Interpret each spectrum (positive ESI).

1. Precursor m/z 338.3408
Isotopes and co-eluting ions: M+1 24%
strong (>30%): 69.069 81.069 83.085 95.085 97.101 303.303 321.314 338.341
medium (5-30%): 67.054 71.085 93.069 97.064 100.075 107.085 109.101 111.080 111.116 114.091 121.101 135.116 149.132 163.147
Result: Ion formula C22H44NO+; adduct and structure open. Possibly formed in the source. (p = 1.00). tR 1.7 min. CE 35.
Peak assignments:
- 67.054 C5H7+
- 69.069 C5H9+
- 71.085 C5H11+
- 81.069 C6H9+
- 83.085 C6H11+
- 93.069 C7H9+
- 95.085 C7H11+
- 97.064 C6H9O+
- 97.101 C7H13+
- 100.075 C5H10NO+
- 107.085 C8H11+
- 109.101 C8H13+
- 111.080 C7H11O+
- 111.116 C8H15+
- 114.091 C6H12NO+
- 121.101 C9H13+
- 135.116 C10H15+
- 149.132 C11H17+ loss of C11H27NO
- 163.147 C12H19+ loss of C10H25NO
- 303.303 C22H39+ loss of H2O + NH3
- 321.314 C22H41O+ loss of NH3
- 338.341 C22H44NO+ (precursor)

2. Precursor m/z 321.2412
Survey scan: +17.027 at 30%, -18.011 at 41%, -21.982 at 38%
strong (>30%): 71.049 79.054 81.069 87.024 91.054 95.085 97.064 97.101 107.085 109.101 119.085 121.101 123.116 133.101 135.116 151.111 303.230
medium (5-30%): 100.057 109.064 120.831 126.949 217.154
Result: Ion formula C20H33O3+; adduct and structure open. Class: Fatty Acyls. (p = 1.00). tR 1.7 min. CE 35.
Peak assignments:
- 71.049 C4H7O+
- 79.054 C6H7+
- 81.069 C6H9+
- 91.054 C7H7+
- 95.085 C7H11+
- 97.064 C6H9O+
- 97.101 C7H13+
- 107.085 C8H11+
- 109.064 C7H9O+
- 109.101 C8H13+
- 119.085 C9H11+
- 121.101 C9H13+
- 123.116 C9H15+ loss of C11H18O3
- 133.101 C10H13+ loss of C10H20O3
- 135.116 C10H15+ loss of C10H18O3
- 151.111 C10H15O+ loss of C10H18O2
- 303.230 C20H31O2+ loss of H2O

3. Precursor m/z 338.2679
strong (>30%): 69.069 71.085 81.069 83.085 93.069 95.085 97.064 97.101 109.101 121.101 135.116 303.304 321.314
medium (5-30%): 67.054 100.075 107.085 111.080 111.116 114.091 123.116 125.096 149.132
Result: Ion formula C20H36NO3+; adduct and structure open. (p = 0.99). tR 1.8 min. CE 35.
Peak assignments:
- 67.054 C5H7+
- 69.069 C5H9+
- 71.085 C5H11+
- 81.069 C6H9+
- 83.085 C6H11+
- 93.069 C7H9+
- 95.085 C7H11+
- 97.064 C6H9O+
- 97.101 C7H13+
- 100.075 C5H10NO+
- 107.085 C8H11+
- 109.101 C8H13+
- 111.080 C7H11O+
- 111.116 C8H15+
- 114.091 C6H12NO+
- 121.101 C9H13+
- 123.116 C9H15+
- 125.096 C8H13O+
- 135.116 C10H15+
- 149.132 C11H17+ loss of C9H19NO3

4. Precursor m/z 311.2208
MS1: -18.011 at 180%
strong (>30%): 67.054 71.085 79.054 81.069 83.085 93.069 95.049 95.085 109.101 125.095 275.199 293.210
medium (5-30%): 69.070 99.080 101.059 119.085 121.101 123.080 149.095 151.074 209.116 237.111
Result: Ion formula C18H31O4+; adduct and structure open. (p = 1.00). tR 1.8 min. CE 35.
Peak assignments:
- 67.054 C5H7+
- 69.070 C5H9+
- 71.085 C5H11+
- 79.054 C6H7+
- 81.069 C6H9+
- 83.085 C6H11+
- 93.069 C7H9+
- 95.049 C6H7O+
- 95.085 C7H11+
- 99.080 C6H11O+
- 101.059 C5H9O2+
- 109.101 C8H13+
- 119.085 C9H11+ loss of C9H20O4
- 121.101 C9H13+ loss of C9H18O4
- 123.080 C8H11O+ loss of C10H20O3
- 125.095 C8H13O+ loss of C10H18O3
- 149.095 C10H13O+ loss of C8H18O3
- 151.074 C9H11O2+ loss of C9H20O2
- 209.116 C12H17O3+ loss of C6H14O
- 275.199 C18H27O2+ loss of 2 H2O
- 293.210 C18H29O3+ loss of H2O

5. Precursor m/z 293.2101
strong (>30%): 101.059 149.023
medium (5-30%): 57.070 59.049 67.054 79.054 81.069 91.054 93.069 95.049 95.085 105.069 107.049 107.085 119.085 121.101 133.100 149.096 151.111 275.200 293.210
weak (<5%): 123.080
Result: Ion formula C18H29O3+; adduct and structure open. (p = 1.00). tR 1.8 min. CE 35.
Peak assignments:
- 57.070 C4H9+
- 59.049 C3H7O+
- 67.054 C5H7+
- 79.054 C6H7+
- 81.069 C6H9+
- 91.054 C7H7+
- 93.069 C7H9+
- 95.049 C6H7O+ loss of C12H22O2
- 95.085 C7H11+ loss of C11H18O3
- 101.059 C5H9O2+ loss of C13H20O
- 105.069 C8H9+ loss of C10H20O3
- 107.049 C7H7O+ loss of C11H22O2
- 107.085 C8H11+ loss of C10H18O3
- 119.085 C9H11+ loss of C9H18O3
- 121.101 C9H13+ loss of C9H16O3
- 123.080 C8H11O+ loss of C10H18O2
- 133.100 C10H13+ loss of C8H16O3
- 149.096 C10H13O+ loss of C8H16O2
- 151.111 C10H15O+ loss of C8H14O2
- 275.200 C18H27O2+ loss of H2O
- 293.210 C18H29O3+ (precursor)

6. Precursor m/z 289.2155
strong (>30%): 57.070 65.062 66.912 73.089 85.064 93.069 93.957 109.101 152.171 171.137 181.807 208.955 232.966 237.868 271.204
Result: Ion formula C19H29O2+; adduct and structure open. (p = 0.94). tR 1.8 min. CE 35.
Peak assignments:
- 57.070 C4H9+
- 85.064 C5H9O+
- 93.069 C7H9+ loss of C12H20O2
- 109.101 C8H13+ loss of C11H16O2
- 171.137 C10H19O2+ loss of C9H10
- 271.204 C19H27O+ loss of H2O

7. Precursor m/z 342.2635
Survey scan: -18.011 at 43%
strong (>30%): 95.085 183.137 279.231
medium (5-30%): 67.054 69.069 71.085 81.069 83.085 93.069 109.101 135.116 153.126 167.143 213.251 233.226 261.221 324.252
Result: Ion formula C19H36NO4+; adduct and structure open. (p = 0.99). tR 1.9 min. CE 35.
Peak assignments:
- 67.054 C5H7+
- 69.069 C5H9+
- 71.085 C5H11+
- 81.069 C6H9+
- 83.085 C6H11+
- 93.069 C7H9+
- 95.085 C7H11+
- 109.101 C8H13+
- 135.116 C10H15+
- 153.126 C10H17O+ loss of C9H19NO3
- 167.143 C11H19O+ loss of C8H17NO3
- 183.137 C11H19O2+ loss of C8H17NO2
- 233.226 C17H29+ loss of C2H7NO4
- 279.231 C18H31O2+ loss of CH5NO2
- 324.252 C19H34NO3+ loss of H2O

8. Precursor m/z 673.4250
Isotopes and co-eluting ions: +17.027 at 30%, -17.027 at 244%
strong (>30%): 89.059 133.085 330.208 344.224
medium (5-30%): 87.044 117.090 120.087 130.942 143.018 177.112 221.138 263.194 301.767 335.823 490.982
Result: Ion formula C34H61N2O11+; adduct and structure open. Another ion of the same compound would help confirm this. (p = 0.94). tR 1.9 min. CE 35.
Peak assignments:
- 87.044 C4H7O2+
- 89.059 C4H9O2+
- 117.090 C6H13O2+
- 133.085 C6H13O3+
- 143.018 C2H7O7+
- 177.112 C8H17O4+
- 221.138 C10H21O5+
- 330.208 C23H26N2+•
- 344.224 C24H28N2+•

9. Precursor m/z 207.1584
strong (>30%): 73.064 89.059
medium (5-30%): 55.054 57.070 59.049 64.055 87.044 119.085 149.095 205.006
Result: Ion C10H23O4+, likely [M+H]+ of C10H22O4; structure open. Class: Organooxygen compounds. (p = 0.95). tR 2.0 min. CE 35.
Peak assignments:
- 55.054 C4H7+ loss of C6H16O4
- 57.070 C4H9+ loss of C6H14O4
- 59.049 C3H7O+ loss of C7H16O3
- 73.064 C4H9O+ loss of C6H14O3
- 87.044 C4H7O2+ loss of C6H16O2
- 89.059 C4H9O2+ loss of C6H14O2
- 119.085 C9H11+ loss of CH12O4
Structure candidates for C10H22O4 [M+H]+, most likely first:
- 0.23 COCC(C)OCC(C)OCC(C)O
- 0.05 3-[3-(3-methoxypropoxy)propoxy]propan-1-ol, COCCCOCCCOCCCO
- 0.03 1-[1-(2-methoxypropoxy)propan-2-yloxy]propan-2-ol, COC(C)COCC(C)OCC(C)O
- 0.69 something else

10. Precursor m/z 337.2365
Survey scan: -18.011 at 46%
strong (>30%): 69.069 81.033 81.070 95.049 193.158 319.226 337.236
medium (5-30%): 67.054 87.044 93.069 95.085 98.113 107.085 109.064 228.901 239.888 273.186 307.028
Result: Ion formula C20H33O4+; adduct and structure open. (p = 1.00). tR 2.0 min. CE 35.
Peak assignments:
- 67.054 C5H7+
- 69.069 C5H9+
- 81.033 C5H5O+
- 81.070 C6H9+
- 87.044 C4H7O2+
- 93.069 C7H9+
- 95.049 C6H7O+
- 95.085 C7H11+
- 107.085 C8H11+
- 109.064 C7H9O+
- 193.158 C13H21O+ loss of C7H12O3
- 319.226 C20H31O3+ loss of H2O
- 337.236 C20H33O4+ (precursor)

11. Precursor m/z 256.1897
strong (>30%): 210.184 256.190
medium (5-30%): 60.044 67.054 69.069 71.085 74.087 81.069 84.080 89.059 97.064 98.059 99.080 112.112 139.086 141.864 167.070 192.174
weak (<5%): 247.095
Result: Ion C14H26NO3+, likely [M+H]+ of C14H25NO3; structure open. (p = 0.78). tR 2.1 min. CE 35.
Peak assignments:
- 60.044 C2H6NO+ loss of C12H20O2
- 67.054 C5H7+ loss of C9H19NO3
- 69.069 C5H9+ loss of C9H17NO3
- 71.085 C5H11+ loss of C9H15NO3
- 81.069 C6H9+ loss of C8H17NO3
- 84.080 C5H10N+ loss of C9H16O3
- 97.064 C6H9O+ loss of C8H17NO2
- 98.059 C5H8NO+ loss of C9H18O2
- 99.080 C6H11O+ loss of C8H15NO2
- 112.112 C7H14N+ loss of C7H12O3
- 192.174 C13H22N+ loss of CH2O2 + H2O
- 210.184 C13H24NO+ loss of CH2O2
- 256.190 C14H26NO3+ (precursor)

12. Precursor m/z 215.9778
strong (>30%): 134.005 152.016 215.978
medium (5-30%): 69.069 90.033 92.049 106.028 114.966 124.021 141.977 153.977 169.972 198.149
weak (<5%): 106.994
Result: Level 2: 2-Benzothiazolesulfonic acid | C7H5NO3S2 | [M+H]+ | O=S(=O)(O)c1nc2ccccc2s1 Stereochemistry is not determined. Compound class: Benzothiazoles. tR 2.1 min. CE 35.
Peak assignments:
- 90.033 C6H4N+ loss of CH2O3S2
- 92.049 C6H6N+ loss of CO3S2
- 106.028 C6H4NO+ loss of CH2O2S2
- 114.966 C4H3S2+ loss of C3H3NO3
- 124.021 C6H6NS+ loss of CO3S
- 134.005 C7H4NS+ from *c1nc2ccccc2s1
- 141.977 C5H4NS2+ loss of C2H2O3
- 152.016 C7H6NOS+ loss of O2S
- 153.977 C6H4NS2+ loss of CH2O3
- 169.972 C6H4NOS2+ loss of CH2O2
- 215.978 C7H6NO3S2+ (precursor)

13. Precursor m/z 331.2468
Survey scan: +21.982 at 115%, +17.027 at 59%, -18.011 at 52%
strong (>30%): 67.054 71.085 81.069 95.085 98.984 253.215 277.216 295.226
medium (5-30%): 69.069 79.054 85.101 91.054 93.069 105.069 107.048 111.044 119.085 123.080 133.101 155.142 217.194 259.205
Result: Ion C18H35O5+, likely [M+H]+ of C18H34O5; structure open. (p = 0.97). tR 2.1 min. CE 35.
Peak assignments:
- 67.054 C5H7+
- 69.069 C5H9+
- 71.085 C5H11+
- 79.054 C6H7+
- 81.069 C6H9+
- 85.101 C6H13+
- 91.054 C7H7+
- 93.069 C7H9+
- 95.085 C7H11+
- 105.069 C8H9+
- 107.048 C7H7O+
- 111.044 C6H7O2+
- 119.085 C9H11+
- 123.080 C8H11O+
- 133.101 C10H13+ loss of C8H22O5
- 155.142 C10H19O+ loss of C8H16O4
- 217.194 C16H25+ loss of C2H10O5
- 253.215 C16H29O2+ loss of C2H6O3
- 259.205 C18H27O+ loss of H8O4
- 277.216 C18H29O2+ loss of 3 H2O
- 295.226 C18H31O3+ loss of 2 H2O

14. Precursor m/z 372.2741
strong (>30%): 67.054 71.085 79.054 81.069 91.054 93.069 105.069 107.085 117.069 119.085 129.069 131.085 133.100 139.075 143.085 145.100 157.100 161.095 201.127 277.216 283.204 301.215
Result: Ion C20H38NO5+, likely [M+NH4]+ of C20H34O5; structure open. Class: Fatty Acyls. (p = 0.94). tR 2.1 min. CE 35.
Peak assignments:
- 67.054 C5H7+
- 71.085 C5H11+
- 79.054 C6H7+
- 81.069 C6H9+
- 91.054 C7H7+
- 93.069 C7H9+
- 105.069 C8H9+
- 107.085 C8H11+
- 117.069 C9H9+
- 119.085 C9H11+
- 129.069 C10H9+
- 131.085 C10H11+
- 133.100 C10H13+
- 139.075 C8H11O2+
- 143.085 C11H11+
- 145.100 C11H13+
- 157.100 C12H13+
- 161.095 C11H13O+
- 201.127 C14H17O+ loss of C6H21NO4
- 277.216 C18H29O2+ loss of C2H9NO3
- 283.204 C20H27O+ loss of H11NO4
- 301.215 C20H29O2+ loss of H9NO3
Structure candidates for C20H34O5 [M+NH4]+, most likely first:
- 0.36 13,14-dihydro-15-keto-PGF2alpha (LMFA03010027), CCCCCC(=O)CCC1C(O)CC(O)C1CC=CCCCC(=O)O
- 0.64 something else

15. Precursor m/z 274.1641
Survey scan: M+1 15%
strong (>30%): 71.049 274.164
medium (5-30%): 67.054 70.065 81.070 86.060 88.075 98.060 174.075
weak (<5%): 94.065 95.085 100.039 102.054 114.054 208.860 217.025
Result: Ion formula C13H24NO5+; adduct and structure open. (p = 0.92). tR 2.2 min. CE 35.
Peak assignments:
- 67.054 C5H7+
- 70.065 C4H8N+
- 71.049 C4H7O+
- 81.070 C6H9+ loss of C7H15NO5
- 86.060 C4H8NO+ loss of C9H16O4
- 88.075 C4H10NO+ loss of C9H14O4
- 94.065 C6H8N+ loss of C7H16O5
- 95.085 C7H11+ loss of C6H13NO5
- 98.060 C5H8NO+ loss of C8H16O4
- 100.039 C4H6NO2+ loss of C9H18O3
- 102.054 C4H8NO2+ loss of C9H16O3
- 114.054 C5H8NO2+ loss of C8H16O3
- 174.075 C7H12NO4+ loss of C6H12O
- 274.164 C13H24NO5+ (precursor)

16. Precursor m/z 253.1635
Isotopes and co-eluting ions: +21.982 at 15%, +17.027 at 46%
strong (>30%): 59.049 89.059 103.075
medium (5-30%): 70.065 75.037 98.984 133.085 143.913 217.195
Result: Best structure, with high confidence: 2,5,8,11,14-Pentaoxahexadecan-16-ol, COCCOCCOCCOCCOCCO (C11H24O6, [M+H]+). Class: Organooxygen compounds. (p = 0.91). tR 2.2 min. CE 35.
Peak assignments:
- 59.049 C3H7O+ loss of C8H18O5
- 89.059 C4H9O2+ loss of C7H16O4
- 103.075 C5H11O2+ from *CCOCCOC
- 133.085 C6H13O3+ loss of C5H12O3
Structure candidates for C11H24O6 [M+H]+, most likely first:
- 0.91 2,5,8,11,14-Pentaoxahexadecan-16-ol, COCCOCCOCCOCCOCCO
- 0.09 something else

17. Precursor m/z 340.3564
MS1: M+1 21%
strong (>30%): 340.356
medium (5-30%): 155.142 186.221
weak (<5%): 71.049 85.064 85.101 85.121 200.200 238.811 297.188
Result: Ion formula C22H46NO+; adduct and structure open. (p = 0.93). tR 2.2 min. CE 35.
Peak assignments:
- 71.049 C4H7O+
- 85.064 C5H9O+
- 85.101 C6H13+
- 155.142 C10H19O+ loss of C12H27N
- 186.221 C12H28N+ loss of C10H18O
- 200.200 C12H26NO+ loss of C10H20
- 340.356 C22H46NO+ (precursor)

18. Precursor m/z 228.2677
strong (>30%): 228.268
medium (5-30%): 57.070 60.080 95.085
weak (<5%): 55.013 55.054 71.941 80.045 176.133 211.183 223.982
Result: Ion formula C15H34N+; adduct and structure open. (p = 0.99). tR 2.3 min. CE 35.
Peak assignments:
- 55.054 C4H7+ loss of C11H27N
- 57.070 C4H9+ loss of C11H25N
- 60.080 C3H10N+ loss of C12H24
- 228.268 C15H34N+ (precursor)

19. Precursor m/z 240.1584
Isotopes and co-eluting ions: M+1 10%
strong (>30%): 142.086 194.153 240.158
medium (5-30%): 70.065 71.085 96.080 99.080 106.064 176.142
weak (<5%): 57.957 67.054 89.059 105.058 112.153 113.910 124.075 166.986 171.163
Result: Ion C13H22NO3+, likely [M+H]+ of C13H21NO3; structure open. Class: Carboxylic acids and derivatives. (p = 0.70). tR 2.3 min. CE 35.
Peak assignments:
- 67.054 C5H7+ loss of C8H15NO3
- 70.065 C4H8N+ loss of C9H14O3
- 71.085 C5H11+ loss of C8H11NO3
- 96.080 C6H10N+ loss of C7H12O3
- 99.080 C6H11O+ loss of C7H11NO2
- 106.064 C7H8N+ loss of C6H14O3
- 124.075 C7H10NO+ loss of C6H12O2
- 142.086 C7H12NO2+ loss of C6H10O
- 176.142 C12H18N+ loss of CH2O2 + H2O
- 194.153 C12H20NO+ loss of CH2O2
- 240.158 C13H22NO3+ (precursor)

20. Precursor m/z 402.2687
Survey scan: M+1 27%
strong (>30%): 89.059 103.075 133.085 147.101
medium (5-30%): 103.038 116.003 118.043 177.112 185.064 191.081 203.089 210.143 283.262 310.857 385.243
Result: Ion C17H40NO9+, likely [M+NH4]+ of C17H36O9; structure open. Class: Organooxygen compounds. (p = 0.95). tR 2.3 min. CE 35.
Peak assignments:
- 89.059 C4H9O2+
- 103.038 C4H7O3+
- 103.075 C5H11O2+
- 133.085 C6H13O3+
- 147.101 C7H15O3+
- 177.112 C8H17O4+
- 203.089 C9H15O5+ loss of C8H25NO4
Structure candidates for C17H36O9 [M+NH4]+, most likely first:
- 0.30 COCCOCCOCCOCCOCCOCCOCCOCCO
- 0.70 something else

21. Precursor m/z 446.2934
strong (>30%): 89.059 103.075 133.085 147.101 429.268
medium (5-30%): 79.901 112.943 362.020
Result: Ion C19H44NO10+, likely [M+NH4]+ of C19H40O10; structure open. Class: Organooxygen compounds. (p = 0.95). tR 2.3 min. CE 35.
Peak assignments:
- 89.059 C4H9O2+
- 103.075 C5H11O2+
- 133.085 C6H13O3+
- 147.101 C7H15O3+
- 429.268 C19H41O10+ loss of NH3
Structure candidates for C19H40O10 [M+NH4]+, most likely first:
- 0.50 nonaethylene glycol monomethyl ether, COCCOCCOCCOCCOCCOCCOCCOCCOCCO
- 0.50 something else

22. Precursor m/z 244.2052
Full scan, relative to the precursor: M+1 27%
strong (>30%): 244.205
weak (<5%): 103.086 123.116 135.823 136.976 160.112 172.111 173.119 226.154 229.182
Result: Ion formula C17H26N+; adduct and structure open. (p = 0.91). tR 2.4 min. CE 35.
Peak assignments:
- 123.116 C9H15+ loss of C8H11N
- 172.111 C12H14N+ loss of C5H12
- 173.119 C12H15N+•
- 229.182 C16H23N+•
- 244.205 C17H26N+ (precursor)

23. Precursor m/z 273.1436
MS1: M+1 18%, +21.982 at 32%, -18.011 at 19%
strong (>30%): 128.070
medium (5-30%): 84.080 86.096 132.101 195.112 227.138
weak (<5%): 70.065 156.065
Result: Ion C12H21N2O5+, likely [M+H]+ of C12H20N2O5; structure open. Class: Carboxylic acids and derivatives. (p = 0.98). tR 2.4 min. CE 35.
Peak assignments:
- 70.065 C4H8N+
- 84.080 C5H10N+ loss of C7H11NO5
- 86.096 C5H12N+ loss of C7H9NO5
- 128.070 C6H10NO2+ loss of C6H11NO3
- 132.101 C6H14NO2+ loss of C6H7NO3
- 195.112 C10H15N2O2+ loss of C2H6O3
- 227.138 C11H19N2O3+ loss of CH2O2
Structure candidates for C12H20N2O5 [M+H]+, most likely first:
- 0.22 COC(=O)N1CCCC1C(=O)NC(C(=O)O)C(C)C (in silico)
- 0.78 something else

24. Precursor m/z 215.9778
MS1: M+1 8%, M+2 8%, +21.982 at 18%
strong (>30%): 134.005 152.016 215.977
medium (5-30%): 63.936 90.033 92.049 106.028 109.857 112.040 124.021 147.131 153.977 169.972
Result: [M+H]+ of 2-Benzothiazolesulfonic acid (C7H5NO3S2); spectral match. O=S(=O)(O)c1nc2ccccc2s1 Regioisomers cannot be ruled out by MS2. Class: Organoheterocyclic compounds / Benzothiazoles. tR 2.4 min. CE 35.
Peak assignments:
- 90.033 C6H4N+ loss of CH2O3S2
- 92.049 C6H6N+ loss of CO3S2
- 106.028 C6H4NO+ loss of CH2O2S2
- 124.021 C6H6NS+ loss of CO3S
- 134.005 C7H4NS+ from *c1nc2ccccc2s1
- 152.016 C7H6NOS+ loss of O2S
- 153.977 C6H4NS2+ loss of CH2O3
- 169.972 C6H4NOS2+ loss of CH2O2
- 215.977 C7H6NO3S2+ (precursor)

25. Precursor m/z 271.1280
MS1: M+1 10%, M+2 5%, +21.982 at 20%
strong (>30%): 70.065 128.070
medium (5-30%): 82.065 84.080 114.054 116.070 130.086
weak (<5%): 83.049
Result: Ion C12H19N2O5+, likely [M+H]+ of C12H18N2O5; structure open. Class: Carboxylic acids and derivatives. (p = 0.98). tR 2.5 min. CE 35.
Peak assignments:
- 70.065 C4H8N+
- 82.065 C5H8N+ loss of C7H11NO5
- 83.049 C5H7O+ loss of C7H12N2O4
- 84.080 C5H10N+ loss of C7H9NO5
- 114.054 C5H8NO2+ loss of C7H11NO3
- 116.070 C5H10NO2+ loss of C7H9NO3
- 128.070 C6H10NO2+ loss of C6H9NO3
- 130.086 C6H12NO2+ loss of C6H7NO3
Structure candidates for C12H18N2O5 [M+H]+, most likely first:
- 0.13 COC(=O)C1CCCN1C(=O)N1CCCC1C(=O)O
- 0.87 something else

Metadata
Species: Homo sapiens
Instrument: Obitrap ID-X Tribrid
Decomposition stage: Fresh
Method: HILIC, positive ESI, metabolomics
Material: tibial bone
Time: 2-10 days (fresh, pre-placement)
Clinical group: deceased body donor
Study: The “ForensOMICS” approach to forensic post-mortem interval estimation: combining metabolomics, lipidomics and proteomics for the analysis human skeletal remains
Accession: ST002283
